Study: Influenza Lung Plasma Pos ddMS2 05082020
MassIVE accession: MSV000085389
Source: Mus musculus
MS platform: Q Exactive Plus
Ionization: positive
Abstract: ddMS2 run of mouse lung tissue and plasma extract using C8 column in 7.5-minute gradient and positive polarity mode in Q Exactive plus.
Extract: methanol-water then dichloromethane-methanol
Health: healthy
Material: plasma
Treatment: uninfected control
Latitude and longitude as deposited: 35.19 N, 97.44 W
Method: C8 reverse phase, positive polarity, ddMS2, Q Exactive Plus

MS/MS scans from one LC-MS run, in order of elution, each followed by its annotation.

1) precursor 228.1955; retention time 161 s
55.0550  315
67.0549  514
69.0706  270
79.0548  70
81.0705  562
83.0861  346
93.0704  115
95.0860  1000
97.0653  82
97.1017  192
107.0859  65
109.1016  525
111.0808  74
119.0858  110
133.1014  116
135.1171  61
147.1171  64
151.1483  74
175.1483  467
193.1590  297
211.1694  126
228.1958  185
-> Composition C13H26NO2+; not identified further. Estimated probability 1.00.
Peaks:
- 228.1958: precursor
- 211.1694: C13H23O2+
- 193.1590: C13H21O+
- 175.1483: C13H19+
- 151.1483: C11H19+
- 147.1171: C11H15+
- 135.1171: C10H15+
- 133.1014: C10H13+
- 119.0858: C9H11+
- 111.0808: C7H11O+
- 109.1016: C8H13+
- 107.0859: C8H11+
- 97.1017: C7H13+
- 97.0653: C6H9O+
- 95.0860: C7H11+
- 93.0704: C7H9+
- 83.0861: C6H11+
- 81.0705: C6H9+
- 79.0548: C6H7+
- 69.0706: C5H9+
- 67.0549: C5H7+
- 55.0550: C4H7+

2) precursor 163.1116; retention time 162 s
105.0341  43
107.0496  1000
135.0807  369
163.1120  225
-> Composition C11H15O+; not identified further. Estimated probability 1.00.
Peaks:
- 163.1120: precursor
- 135.0807: C9H11O+
- 107.0496: C7H7O+
- 105.0341: C7H5O+

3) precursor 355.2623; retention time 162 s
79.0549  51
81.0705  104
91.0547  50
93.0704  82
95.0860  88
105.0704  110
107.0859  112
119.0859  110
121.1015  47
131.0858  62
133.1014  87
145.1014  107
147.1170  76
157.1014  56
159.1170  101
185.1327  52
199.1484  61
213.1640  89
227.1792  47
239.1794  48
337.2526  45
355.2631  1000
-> Composition C24H35O2+; not identified further. Class: Steroids and steroid derivatives. Estimated probability 1.00.
Peaks:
- 355.2631: precursor
- 239.1794: C18H23+
- 213.1640: C16H21+
- 199.1484: C15H19+
- 185.1327: C14H17+
- 159.1170: C12H15+
- 157.1014: C12H13+
- 147.1170: C11H15+
- 145.1014: C11H13+
- 133.1014: C10H13+
- 131.0858: C10H11+
- 121.1015: C9H13+
- 119.0859: C9H11+
- 107.0859: C8H11+
- 105.0704: C8H9+
- 95.0860: C7H11+
- 93.0704: C7H9+
- 91.0547: C7H7+
- 81.0705: C6H9+
- 79.0549: C6H7+

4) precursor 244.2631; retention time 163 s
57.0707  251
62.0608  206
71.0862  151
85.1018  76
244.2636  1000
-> Composition C15H34NO+; not identified further. Estimated probability 1.00.
Peaks:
- 244.2636: precursor
- 85.1018: C6H13+
- 71.0862: C5H11+
- 62.0608: C2H8NO+
- 57.0707: C4H9+

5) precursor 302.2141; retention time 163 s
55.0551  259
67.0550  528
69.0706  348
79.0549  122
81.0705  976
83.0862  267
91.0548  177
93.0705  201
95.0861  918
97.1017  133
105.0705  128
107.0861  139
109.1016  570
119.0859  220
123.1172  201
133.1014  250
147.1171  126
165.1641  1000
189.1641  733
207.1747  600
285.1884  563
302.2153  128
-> Best ion formula, uncertain: C16H32NO2S+. Estimated probability 0.81.
Peaks:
- 302.2153: precursor
- 285.1884: C16H29O2S+
- 207.1747: C14H23O+
- 189.1641: C14H21+
- 165.1641: C12H21+
- 147.1171: C11H15+
- 133.1014: C10H13+
- 123.1172: C9H15+
- 119.0859: C9H11+
- 109.1016: C8H13+
- 107.0861: C8H11+
- 105.0705: C8H9+
- 97.1017: C7H13+
- 95.0861: C7H11+
- 93.0705: C7H9+
- 91.0548: C7H7+
- 83.0862: C6H11+
- 81.0705: C6H9+
- 79.0549: C6H7+
- 69.0706: C5H9+
- 67.0550: C5H7+
- 55.0551: C4H7+

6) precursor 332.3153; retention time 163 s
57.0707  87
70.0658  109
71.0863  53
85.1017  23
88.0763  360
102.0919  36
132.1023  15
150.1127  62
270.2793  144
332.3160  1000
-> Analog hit: Lauryldiethanolamine | CCCCCCCCCCCCN(CCO)CCO | [M+H]+ | delta +58.0419 | +C3H6O. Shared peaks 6, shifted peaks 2. Formula C19H41NO3, [M+H]+. The link is tentative.
Peaks:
- 332.3160: precursor
- 270.2793: C17H36NO+
- 132.1023: C6H14NO2+
- 102.0919: C5H12NO+
- 88.0763: C4H10NO+
- 85.1017: C6H13+
- 71.0863: C5H11+
- 70.0658: C4H8N+
- 57.0707: C4H9+

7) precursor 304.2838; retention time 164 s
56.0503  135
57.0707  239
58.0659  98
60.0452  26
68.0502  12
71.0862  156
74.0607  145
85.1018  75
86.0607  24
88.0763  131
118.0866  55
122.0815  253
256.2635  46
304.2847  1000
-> Composition C17H38NO3+; not identified further. Estimated probability 0.97.
Peaks:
- 304.2847: precursor
- 256.2635: C16H34NO+
- 122.0815: C4H12NO3+
- 118.0866: C5H12NO2+
- 88.0763: C4H10NO+
- 86.0607: C4H8NO+
- 85.1018: C6H13+
- 74.0607: C3H8NO+
- 71.0862: C5H11+
- 68.0502: C4H6N+
- 60.0452: C2H6NO+
- 58.0659: C3H8N+
- 57.0707: C4H9+
- 56.0503: C3H6N+

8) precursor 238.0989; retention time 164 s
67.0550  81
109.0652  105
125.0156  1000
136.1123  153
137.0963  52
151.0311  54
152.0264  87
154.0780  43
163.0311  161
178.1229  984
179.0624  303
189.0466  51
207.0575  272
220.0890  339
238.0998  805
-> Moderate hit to Ketamine, Clc1ccccc1C1(NC)CCCCC1=O; C13H16ClNO as [M+H]+. The formula is firmer than the structure.
Peaks:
- 238.0998: precursor
- 220.0890: C13H15ClN+
- 207.0575: C12H12ClO+
- 189.0466: C12H10Cl+
- 179.0624: C11H12Cl+
- 163.0311: C10H8Cl+
- 152.0264: C8H7ClN+
- 151.0311: C9H8Cl+
- 125.0156: C7H6Cl+
- 67.0550: C5H7+

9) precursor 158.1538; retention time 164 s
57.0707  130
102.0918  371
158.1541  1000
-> Ion C9H20NO+, likely [M+H]+ of C9H19NO; structure open. Estimated probability 0.98.
Peaks:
- 158.1541: precursor
- 102.0918: C5H12NO+
- 57.0707: C4H9+

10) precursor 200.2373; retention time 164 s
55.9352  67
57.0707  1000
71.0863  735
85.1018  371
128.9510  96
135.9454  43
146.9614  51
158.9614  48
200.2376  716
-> Composition C13H30N+; not identified further. Class: Organonitrogen compounds. Estimated probability 1.00.
Peaks:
- 200.2376: precursor
- 85.1018: C6H13+
- 71.0863: C5H11+
- 57.0707: C4H9+

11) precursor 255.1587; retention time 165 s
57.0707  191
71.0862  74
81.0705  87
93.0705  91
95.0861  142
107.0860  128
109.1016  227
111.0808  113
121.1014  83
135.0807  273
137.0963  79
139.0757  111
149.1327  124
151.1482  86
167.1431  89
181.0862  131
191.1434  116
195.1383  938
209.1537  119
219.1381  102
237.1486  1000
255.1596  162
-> Ion C14H23O4+, likely [M+H]+ of C14H22O4; structure open. Estimated probability 0.89.
Peaks:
- 255.1596: precursor
- 237.1486: C14H21O3+
- 219.1381: C14H19O2+
- 209.1537: C13H21O2+
- 195.1383: C12H19O2+
- 191.1434: C13H19O+
- 181.0862: C10H13O3+
- 167.1431: C11H19O+
- 151.1482: C11H19+
- 149.1327: C11H17+
- 139.0757: C8H11O2+
- 137.0963: C9H13O+
- 135.0807: C9H11O+
- 121.1014: C9H13+
- 111.0808: C7H11O+
- 109.1016: C8H13+
- 107.0860: C8H11+
- 95.0861: C7H11+
- 93.0705: C7H9+
- 81.0705: C6H9+
- 71.0862: C5H11+
- 57.0707: C4H9+

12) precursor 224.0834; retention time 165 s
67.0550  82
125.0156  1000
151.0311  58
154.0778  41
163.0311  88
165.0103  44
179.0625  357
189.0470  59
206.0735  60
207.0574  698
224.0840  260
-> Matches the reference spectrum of Norketamine. Formula C12H14ClNO, ion [M+H]+, structure NC1(c2ccccc2Cl)CCCCC1=O. Compound class: Benzene and substituted derivatives.
Peaks:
- 224.0840: precursor
- 207.0574: C12H12ClO+
- 206.0735: C12H13ClN+
- 189.0470: C12H10Cl+
- 179.0625: C11H12Cl+
- 165.0103: C9H6ClO+
- 163.0311: C10H8Cl+
- 151.0311: C9H8Cl+
- 125.0156: C7H6Cl+ chlorobenzyl
- 67.0550: C5H7+

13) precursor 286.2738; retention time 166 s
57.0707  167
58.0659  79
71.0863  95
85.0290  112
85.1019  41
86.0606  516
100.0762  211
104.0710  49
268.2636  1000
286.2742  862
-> Ion C17H36NO2+, likely [M+H]+ of C17H35NO2; structure open. Estimated probability 0.89.
Peaks:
- 286.2742: precursor
- 268.2636: C17H34NO+
- 104.0710: C4H10NO2+
- 100.0762: C5H10NO+
- 86.0606: C4H8NO+
- 85.1019: C6H13+
- 85.0290: C4H5O2+
- 71.0863: C5H11+
- 58.0659: C3H8N+
- 57.0707: C4H9+

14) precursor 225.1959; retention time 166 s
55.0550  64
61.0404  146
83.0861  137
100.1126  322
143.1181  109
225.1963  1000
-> Putatively Dicyclohexylurea (C13H24N2O, [M+H]+): O=C(NC1CCCCC1)NC1CCCCC1. Compound class: Organic carbonic acids and derivatives.
Peaks:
- 225.1963: precursor
- 143.1181: C7H15N2O+ (piece *NC(=O)NC1CCCCC1)
- 100.1126: C6H14N+ (piece *NC1CCCCC1)
- 83.0861: C6H11+ (piece *C1CCCCC1)
- 55.0550: C4H7+

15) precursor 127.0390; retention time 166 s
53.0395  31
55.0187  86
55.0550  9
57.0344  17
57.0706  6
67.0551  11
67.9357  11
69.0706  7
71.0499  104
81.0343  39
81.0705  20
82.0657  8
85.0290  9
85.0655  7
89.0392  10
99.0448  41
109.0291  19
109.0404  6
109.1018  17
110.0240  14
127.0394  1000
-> Composition C6H7O3+; not identified further. Estimated probability 1.00.
Peaks:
- 127.0394: precursor
- 109.0291: C6H5O2+
- 99.0448: C5H7O2+
- 85.0290: C4H5O2+
- 81.0343: C5H5O+
- 71.0499: C4H7O+
- 57.0344: C3H5O+
- 55.0550: C4H7+
- 55.0187: C3H3O+
- 53.0395: C4H5+

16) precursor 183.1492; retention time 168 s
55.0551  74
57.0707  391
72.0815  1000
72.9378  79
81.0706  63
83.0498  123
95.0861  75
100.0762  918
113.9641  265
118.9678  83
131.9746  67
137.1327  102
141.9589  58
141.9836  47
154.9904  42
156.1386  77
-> Composition C10H19N2O+; not identified further. Estimated probability 1.00.
Peaks:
- 156.1386: C9H18NO+
- 100.0762: C5H10NO+
- 95.0861: C7H11+
- 83.0498: C5H7O+
- 81.0706: C6H9+
- 72.0815: C4H10N+
- 57.0707: C4H9+
- 55.0551: C4H7+

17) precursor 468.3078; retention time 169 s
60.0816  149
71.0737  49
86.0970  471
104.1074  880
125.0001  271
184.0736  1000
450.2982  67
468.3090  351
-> Lipid: LPC 14:0 (C22H46NO7P, [M+H]+). Branching and the place of the chain on the backbone are not determined.
Peaks:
- 468.3090: precursor
- 450.2982: C22H45NO6P+
- 184.0736: C5H15NO4P+
- 125.0001: C2H6O4P+
- 104.1074: C5H14NO+
- 86.0970: C5H12N+
- 60.0816: C3H10N+

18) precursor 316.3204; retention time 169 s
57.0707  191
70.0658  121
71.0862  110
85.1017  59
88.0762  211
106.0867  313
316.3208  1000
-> Composition C19H42NO2+; not identified further. Estimated probability 1.00.
Peaks:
- 316.3208: precursor
- 85.1017: C6H13+
- 71.0862: C5H11+
- 57.0707: C4H9+

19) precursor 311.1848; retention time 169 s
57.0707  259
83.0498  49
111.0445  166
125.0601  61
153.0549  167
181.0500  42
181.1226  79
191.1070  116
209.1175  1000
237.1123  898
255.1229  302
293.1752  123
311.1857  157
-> Composition C17H27O5+; not identified further. Estimated probability 0.99.
Peaks:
- 311.1857: precursor
- 293.1752: C17H25O4+
- 255.1229: C13H19O5+
- 237.1123: C13H17O4+
- 209.1175: C12H17O3+
- 191.1070: C12H15O2+
- 181.1226: C11H17O2+
- 181.0500: C9H9O4+
- 153.0549: C8H9O3+
- 125.0601: C7H9O2+
- 111.0445: C6H7O2+
- 83.0498: C5H7O+
- 57.0707: C4H9+

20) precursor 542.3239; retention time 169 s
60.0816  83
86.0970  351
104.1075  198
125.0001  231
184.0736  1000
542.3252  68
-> LPC 20:5, C28H48NO7P, [M+H]+; lysophosphatidylcholine by its class-specific fragments. Double-bond position and branching are not determined.
Peaks:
- 542.3252: precursor
- 184.0736: C5H15NO4P+
- 125.0001: C2H6O4P+
- 104.1075: C5H14NO+
- 86.0970: C5H12N+
- 60.0816: C3H10N+
